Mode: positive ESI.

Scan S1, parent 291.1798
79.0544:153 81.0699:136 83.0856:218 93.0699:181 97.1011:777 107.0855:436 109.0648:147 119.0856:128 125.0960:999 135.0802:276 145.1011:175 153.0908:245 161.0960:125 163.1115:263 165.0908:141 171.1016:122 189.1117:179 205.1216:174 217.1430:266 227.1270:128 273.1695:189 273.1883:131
C14H27O6+; most likely C14H26O6 as [M+H]+. No structure assigned. tR 240 s.
Possible structures for C14H26O6 [M+H]+ (probability): 9-O-(2,3-dihydroxypropyl) 1-O-ethyl nonanedioate, CCOC(=O)CCCCCCCC(=O)OCC(O)CO (in silico), p=0.18; other, p=0.82
Annotated peaks: m/z 273.1695 C14H25O5+; m/z 227.1270 C12H19O4+; m/z 217.1430 C11H21O4+; m/z 205.1216 C13H17O2+; m/z 189.1117 C9H17O4+; m/z 171.1016 C9H15O3+; m/z 163.1115 C11H15O+; m/z 161.0960 C11H13O+; m/z 153.0908 C9H13O2+; m/z 145.1011 C11H13+; m/z 119.0856 C9H11+; m/z 109.0648 C7H9O+; m/z 107.0855 C8H11+; m/z 97.1011 C7H13+; m/z 93.0699 C7H9+; m/z 83.0856 C6H11+; m/z 81.0699 C6H9+; m/z 79.0544 C6H7+

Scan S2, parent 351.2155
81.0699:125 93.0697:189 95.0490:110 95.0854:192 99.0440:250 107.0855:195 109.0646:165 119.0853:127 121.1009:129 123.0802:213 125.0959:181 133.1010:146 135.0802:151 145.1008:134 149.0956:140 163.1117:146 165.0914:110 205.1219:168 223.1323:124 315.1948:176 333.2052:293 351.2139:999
Unknown. tR 251 s.

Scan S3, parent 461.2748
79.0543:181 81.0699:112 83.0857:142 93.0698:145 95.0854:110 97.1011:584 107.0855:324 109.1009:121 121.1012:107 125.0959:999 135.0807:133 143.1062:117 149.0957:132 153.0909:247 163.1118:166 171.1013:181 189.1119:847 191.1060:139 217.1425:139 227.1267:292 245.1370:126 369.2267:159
C23H41O9+; most likely C23H40O9 as [M+H]+. No structure assigned. Likely class: Glycerolipids. tR 254 s.
Annotated peaks: m/z 369.2267 C20H33O6+; m/z 227.1267 C12H19O4+; m/z 217.1425 C11H21O4+; m/z 191.1060 C12H15O2+; m/z 189.1119 C9H17O4+; m/z 171.1013 C9H15O3+; m/z 163.1118 C11H15O+; m/z 153.0909 C9H13O2+; m/z 149.0957 C10H13O+; m/z 143.1062 C8H15O2+; m/z 121.1012 C9H13+; m/z 109.1009 C8H13+; m/z 107.0855 C8H11+; m/z 97.1011 C7H13+; m/z 95.0854 C7H11+; m/z 93.0698 C7H9+; m/z 83.0857 C6H11+; m/z 81.0699 C6H9+; m/z 79.0543 C6H7+

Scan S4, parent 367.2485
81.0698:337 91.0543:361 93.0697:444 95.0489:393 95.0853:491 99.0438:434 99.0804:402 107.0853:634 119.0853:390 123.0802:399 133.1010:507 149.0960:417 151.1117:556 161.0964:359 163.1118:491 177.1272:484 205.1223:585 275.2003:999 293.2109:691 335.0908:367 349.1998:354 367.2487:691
Best ion formula, uncertain: C21H35O5+. tR 254 s.
Annotated peaks: m/z 367.2487 precursor; m/z 293.2109 C18H29O3+; m/z 275.2003 C18H27O2+; m/z 205.1223 C13H17O2+; m/z 177.1272 C12H17O+; m/z 163.1118 C11H15O+; m/z 161.0964 C11H13O+; m/z 151.1117 C10H15O+; m/z 149.0960 C10H13O+; m/z 133.1010 C10H13+; m/z 123.0802 C8H11O+; m/z 119.0853 C9H11+; m/z 107.0853 C8H11+; m/z 99.0804 C6H11O+; m/z 99.0438 C5H7O2+; m/z 95.0853 C7H11+; m/z 95.0489 C6H7O+; m/z 93.0697 C7H9+; m/z 91.0543 C7H7+; m/z 81.0698 C6H9+

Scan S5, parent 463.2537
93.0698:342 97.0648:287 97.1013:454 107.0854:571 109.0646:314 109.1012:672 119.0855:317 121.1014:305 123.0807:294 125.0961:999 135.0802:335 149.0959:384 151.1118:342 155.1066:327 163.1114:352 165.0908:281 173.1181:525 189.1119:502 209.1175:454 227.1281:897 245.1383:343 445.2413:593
Best ion formula, uncertain: C22H39O10+. Another ion of the same compound would help confirm this. tR 248 s.
Annotated peaks: m/z 445.2413 C22H37O9+; m/z 245.1383 C12H21O5+; m/z 227.1281 C12H19O4+; m/z 209.1175 C12H17O3+; m/z 189.1119 C9H17O4+; m/z 165.0908 C10H13O2+; m/z 163.1114 C11H15O+; m/z 155.1066 C9H15O2+; m/z 151.1118 C10H15O+; m/z 149.0959 C10H13O+; m/z 123.0807 C8H11O+; m/z 121.1014 C9H13+; m/z 119.0855 C9H11+; m/z 109.1012 C8H13+; m/z 109.0646 C7H9O+; m/z 107.0854 C8H11+; m/z 97.1013 C7H13+; m/z 97.0648 C6H9O+; m/z 93.0698 C7H9+

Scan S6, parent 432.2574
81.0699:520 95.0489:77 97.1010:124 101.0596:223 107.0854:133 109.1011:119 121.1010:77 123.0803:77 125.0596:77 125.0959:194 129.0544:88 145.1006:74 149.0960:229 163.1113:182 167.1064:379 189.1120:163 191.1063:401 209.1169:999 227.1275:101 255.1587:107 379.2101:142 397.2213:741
C21H38NO8+; most likely C21H34O8 as [M+NH4]+. No structure assigned. tR 252 s.
Annotated peaks: m/z 397.2213 C21H33O7+; m/z 379.2101 C21H31O6+; m/z 255.1587 C14H23O4+; m/z 227.1275 C12H19O4+; m/z 209.1169 C12H17O3+; m/z 191.1063 C12H15O2+; m/z 189.1120 C9H17O4+; m/z 167.1064 C10H15O2+; m/z 163.1113 C11H15O+; m/z 149.0960 C10H13O+; m/z 145.1006 C11H13+; m/z 129.0544 C6H9O3+; m/z 125.0596 C7H9O2+; m/z 123.0803 C8H11O+; m/z 121.1010 C9H13+; m/z 109.1011 C8H13+; m/z 107.0854 C8H11+; m/z 101.0596 C5H9O2+; m/z 97.1010 C7H13+; m/z 95.0489 C6H7O+; m/z 81.0699 C6H9+

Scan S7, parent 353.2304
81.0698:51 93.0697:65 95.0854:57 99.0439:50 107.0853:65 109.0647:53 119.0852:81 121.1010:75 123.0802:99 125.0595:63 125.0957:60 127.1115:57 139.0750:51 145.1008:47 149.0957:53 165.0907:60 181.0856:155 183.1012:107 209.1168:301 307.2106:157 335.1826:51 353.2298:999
The ion is C20H33O5+. Another ion of the same compound would help confirm this. tR 251 s.
Annotated peaks: m/z 353.2298 precursor; m/z 209.1168 C12H17O3+; m/z 183.1012 C10H15O3+; m/z 181.0856 C10H13O3+; m/z 165.0907 C10H13O2+; m/z 149.0957 C10H13O+; m/z 145.1008 C11H13+; m/z 139.0750 C8H11O2+; m/z 127.1115 C8H15O+; m/z 125.0595 C7H9O2+; m/z 123.0802 C8H11O+; m/z 121.1010 C9H13+; m/z 119.0852 C9H11+; m/z 109.0647 C7H9O+; m/z 107.0853 C8H11+; m/z 99.0439 C5H7O2+; m/z 95.0854 C7H11+; m/z 93.0697 C7H9+; m/z 81.0698 C6H9+

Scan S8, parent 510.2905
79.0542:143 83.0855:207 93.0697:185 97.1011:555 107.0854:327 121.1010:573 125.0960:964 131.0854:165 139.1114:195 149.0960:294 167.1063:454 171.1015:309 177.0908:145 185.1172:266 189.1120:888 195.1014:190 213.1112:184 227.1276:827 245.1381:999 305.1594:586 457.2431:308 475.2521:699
C23H44NO11+; most likely C23H40O11 as [M+NH4]+. No structure assigned. tR 232 s.
Annotated peaks: m/z 475.2521 C23H39O10+; m/z 457.2431 C23H37O9+; m/z 305.1594 C14H25O7+; m/z 245.1381 C12H21O5+; m/z 227.1276 C12H19O4+; m/z 213.1112 C11H17O4+; m/z 195.1014 C11H15O3+; m/z 189.1120 C9H17O4+; m/z 185.1172 C10H17O3+; m/z 177.0908 C11H13O2+; m/z 171.1015 C9H15O3+; m/z 167.1063 C10H15O2+; m/z 149.0960 C10H13O+; m/z 139.1114 C9H15O+; m/z 131.0854 C10H11+; m/z 121.1010 C9H13+; m/z 107.0854 C8H11+; m/z 97.1011 C7H13+; m/z 93.0697 C7H9+; m/z 83.0855 C6H11+; m/z 79.0542 C6H7+

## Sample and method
Study organism: Homo sapiens
Instrument: Q Exactive
Setting: house
Material: surface swab
Extract: ethanol
Data set: Homechem LCMS data
MassIVE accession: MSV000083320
